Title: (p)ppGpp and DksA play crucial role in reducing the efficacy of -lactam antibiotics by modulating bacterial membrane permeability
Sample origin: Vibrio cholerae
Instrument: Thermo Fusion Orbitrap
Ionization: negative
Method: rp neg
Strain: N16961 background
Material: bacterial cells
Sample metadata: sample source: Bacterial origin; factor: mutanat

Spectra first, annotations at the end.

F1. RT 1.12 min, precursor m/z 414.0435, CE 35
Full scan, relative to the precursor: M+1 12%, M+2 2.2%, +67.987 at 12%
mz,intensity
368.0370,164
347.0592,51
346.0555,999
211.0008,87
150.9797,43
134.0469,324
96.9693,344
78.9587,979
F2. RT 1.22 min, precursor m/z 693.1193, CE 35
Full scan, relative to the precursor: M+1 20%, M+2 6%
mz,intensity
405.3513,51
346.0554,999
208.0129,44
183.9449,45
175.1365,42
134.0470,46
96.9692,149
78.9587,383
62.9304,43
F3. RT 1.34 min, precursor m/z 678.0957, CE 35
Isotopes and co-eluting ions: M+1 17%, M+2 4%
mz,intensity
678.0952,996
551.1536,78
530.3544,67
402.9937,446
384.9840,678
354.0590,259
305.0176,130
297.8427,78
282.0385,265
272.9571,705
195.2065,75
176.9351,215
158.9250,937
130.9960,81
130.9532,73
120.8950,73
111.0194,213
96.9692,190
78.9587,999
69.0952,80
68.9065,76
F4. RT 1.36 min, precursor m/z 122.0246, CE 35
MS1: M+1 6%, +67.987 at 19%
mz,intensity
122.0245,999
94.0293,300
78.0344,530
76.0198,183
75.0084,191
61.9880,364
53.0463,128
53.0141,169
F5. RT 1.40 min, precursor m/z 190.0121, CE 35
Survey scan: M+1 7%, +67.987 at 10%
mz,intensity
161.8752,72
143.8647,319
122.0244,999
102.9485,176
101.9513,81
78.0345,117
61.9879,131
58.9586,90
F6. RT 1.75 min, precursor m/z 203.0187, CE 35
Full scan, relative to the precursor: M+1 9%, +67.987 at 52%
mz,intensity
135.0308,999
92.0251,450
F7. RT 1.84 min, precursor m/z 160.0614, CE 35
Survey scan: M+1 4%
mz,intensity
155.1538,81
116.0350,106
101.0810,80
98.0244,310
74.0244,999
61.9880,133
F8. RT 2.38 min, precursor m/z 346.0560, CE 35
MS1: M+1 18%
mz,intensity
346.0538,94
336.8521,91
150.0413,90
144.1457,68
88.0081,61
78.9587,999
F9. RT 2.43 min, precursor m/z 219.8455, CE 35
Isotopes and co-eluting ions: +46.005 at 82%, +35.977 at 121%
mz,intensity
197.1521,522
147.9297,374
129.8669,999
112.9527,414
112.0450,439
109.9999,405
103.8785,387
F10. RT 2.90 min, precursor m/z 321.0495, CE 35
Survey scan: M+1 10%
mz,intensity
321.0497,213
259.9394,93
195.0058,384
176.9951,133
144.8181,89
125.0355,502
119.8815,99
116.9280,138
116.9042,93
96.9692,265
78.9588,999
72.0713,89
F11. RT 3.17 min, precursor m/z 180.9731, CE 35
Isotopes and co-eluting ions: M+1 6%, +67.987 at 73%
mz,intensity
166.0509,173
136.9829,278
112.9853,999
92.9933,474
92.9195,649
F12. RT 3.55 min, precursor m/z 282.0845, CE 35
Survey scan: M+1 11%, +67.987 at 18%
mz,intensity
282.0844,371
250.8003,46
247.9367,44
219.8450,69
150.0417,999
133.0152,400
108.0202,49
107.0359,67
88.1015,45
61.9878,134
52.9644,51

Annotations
F1 (414.0435): Ion formula C11H14N5NaO9P-; adduct and structure open. Class: Purine nucleotides. Another ion of the same compound would help confirm this.
Peak formulas, by exact mass: m/z 368.0370 C10H12N5NaO7P- (loss of CH2O2); m/z 346.0555 C10H13N5O7P- (loss of CHNaO2); m/z 96.9693 H2O4P-; m/z 78.9587 O3P-
F2 (693.1193): Ion formula C20H27N10O14P2-; adduct and structure open. Class: Purine nucleotides.
Peak formulas, by exact mass: m/z 208.0129 C4H7N3O5P-; m/z 134.0470 C5H4N5-; m/z 96.9692 H2O4P-; m/z 78.9587 O3P-
F3 (678.0957): C20H30N3O19P2-; most likely C20H31N3O19P2 as [M-H]-. No structure assigned. Class: Pyrimidine nucleotides.
Candidates for C20H31N3O19P2 [M-H]-, with the chance of each: UDP-N-acetylmuramic acid, CC(=O)NC1C(OP(=O)(O)OP(=O)(O)OCC2OC(n3ccc(=O)[nH]c3=O)C(O)C2O)OC(CO)C(O)C1OC(C)C(=O)O 0.52; CC(=O)NC1C(OP(=O)(O)OP(=O)(O)OCC2OC(n3ccc(=O)[nH]c3=O)C(O)C2O)OC(CO)C(O)C1OC(=O)CCO 0.07; none of these 0.41
Peak formulas, by exact mass: m/z 678.0952 precursor; m/z 354.0590 C11H17NO10P-; m/z 305.0176 C9H10N2O8P-; m/z 282.0385 C8H13NO8P-; m/z 130.9532 C3O4P-; m/z 111.0194 C4H3N2O2-; m/z 96.9692 H2O4P-; m/z 78.9587 O3P-
F4 (122.0246): Ion formula C6H4NO2-; adduct and structure open. Class: Pyridines and derivatives.
Peak formulas, by exact mass: m/z 122.0245 precursor; m/z 94.0293 C5H4NO- (loss of CO); m/z 78.0344 C5H4N- (loss of CO2)
F5 (190.0121): Ion formula C7H5NNaO4-; adduct and structure open. Another ion of the same compound would help confirm this.
Peak formulas, by exact mass: m/z 122.0244 C6H4NO2- (loss of CHNaO2); m/z 78.0345 C5H4N-
F6 (203.0187): C6H4N4NaO3-; most likely C5H4N4O as [M-H+HCOONa]-. No structure assigned. Class: Imidazopyrimidines. Another ion of the same compound would help confirm this.
Peak formulas, by exact mass: m/z 135.0308 C5H3N4O- (loss of CHNaO2); m/z 92.0251 C4H2N3-
F7 (160.0614): Ion formula C6H10NO4-; adduct and structure open. Class: Carboxylic acids and derivatives.
Peak formulas, by exact mass: m/z 116.0350 C4H6NO3- (loss of C2H4O); m/z 98.0244 C4H4NO2- (loss of C2H6O2); m/z 74.0244 C2H4NO2- (loss of C4H6O2)
F8 (346.0560): C10H13N5O7P-; most likely C10H14N5O7P as [M-H]-. No structure assigned.
Candidates for C10H14N5O7P [M-H]-, with the chance of each: 2'-Deoxyguanosine 5'-monophosphate, Nc1nc(O)c2ncn(C3CC(O)C(COP(=O)(O)O)O3)c2n1 0.30; 8-hydroxy-dAMP, Nc1ncnc2c1nc(O)n2C1CC(O)C(COP(=O)(O)O)O1 0.07; O=P(O)(O)OCC1OC(n2cnc3c(NO)ncnc32)CC1O 0.05; Nc1[nH]c(=O)nc2c1ncn2C1CC(O)C(COP(=O)(O)O)O1 0.04; none of these 0.54
Peak formulas, by exact mass: m/z 346.0538 precursor; m/z 78.9587 O3P-
F9 (219.8455): Unknown.
F10 (321.0495): Neutral formula C10H15N2O8P ([M-H]-); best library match Thymidine 5'-monophosphate, SMILES Cc1cn(C2CC(O)C(COP(=O)(O)O)O2)c(=O)nc1O. Compound class: Nucleosides, nucleotides, and analogues > Pyrimidine nucleotides.
Peak formulas, by exact mass: m/z 321.0497 precursor; m/z 195.0058 C5H8O6P- from *C1CC(O)C(COP(=O)(O)O)O1; m/z 176.9951 C5H6O5P-; m/z 125.0355 C5H5N2O2- from *n1cc(C)c(O)nc1=O; m/z 96.9692 H2O4P- dihydrogen phosphate; m/z 78.9588 O3P- metaphosphate
F11 (180.9731): Ion formula C3HF3NaO4-; adduct and structure open. Class: Carboxylic acids and derivatives. Another ion of the same compound would help confirm this.
Peak formulas, by exact mass: m/z 136.9829 C2HF3NaO2- (loss of CO2); m/z 112.9853 C2F3O2- (loss of CHNaO2)
F12 (282.0845): Ion formula C10H12N5O5-; adduct and structure open.
Peak formulas, by exact mass: m/z 282.0844 precursor; m/z 150.0417 C5H4N5O-; m/z 108.0202 C4H2N3O-; m/z 107.0359 C4H3N4-
